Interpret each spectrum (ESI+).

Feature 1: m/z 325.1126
> 85.0287 35.72 [C4H5O2+]
> 118.0960 13.22
> 127.0401 38.94
> 134.0519 12.14
> 145.0501 100.00 [C6H9O4+ (loss of C6H12O6)]
> 146.0536 33.94
> 160.0922 14.65
> 163.0587 34.64 [C6H11O5+ (loss of C6H10O5)]
> 193.0738 13.22
> 223.0790 11.79 [C8H15O7+ (loss of C4H6O3)]
Result: Composition C12H21O10+; not identified further. (p = 1.00). Eluted at 0.3 min.

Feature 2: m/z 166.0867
> 79.0518 10.04
> 84.9607 19.30
> 96.0835 10.42
> 120.0801 100.00 [C8H10N+ (loss of CH2O2)]
> 131.0495 12.74 [C9H7O+ (loss of H2O + NH3)]
> 143.0125 10.42
> 152.9524 12.35
> 160.9747 10.04
> 163.1249 10.04
> 166.0868 39.38 [C9H12NO2+ (precursor)]
Result: Likely formula C9H11NO2 ([M+H]+, ion C9H12NO2+). (p = 0.92). Eluted at 0.8 min.
Chance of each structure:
  0.13 Cinnamic acid, O=C(O)C=Cc1ccccc1 as [M+NH4]+
  0.07 Phenylalanine, NC(Cc1ccccc1)C(=O)O as [M+H]+
  0.80 none of these

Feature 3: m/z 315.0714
> 101.0250 11.08
> 105.0344 100.00 [C7H5O+]
> 123.0453 6.01
> 147.0304 10.63
> 153.0510 6.01
> 203.0687 7.62 [C12H11O3+ (loss of CH4O6)]
> 231.0286 6.46 [C12H7O5+ (loss of CH8O4)]
> 279.0405 6.93
> 297.0576 6.46 [C13H13O8+ (loss of H2O)]
> 315.0704 14.09 [C13H15O9+ (precursor)]
Result: Composition C13H15O9+; not identified further. Another ion of the same compound would help confirm this. (p = 0.95). Eluted at 1.2 min.

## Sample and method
Source: Citrus sinensis
Acquired on: maXis 4G
Extract: ethanol (100%)
Material: leaf
Dataset: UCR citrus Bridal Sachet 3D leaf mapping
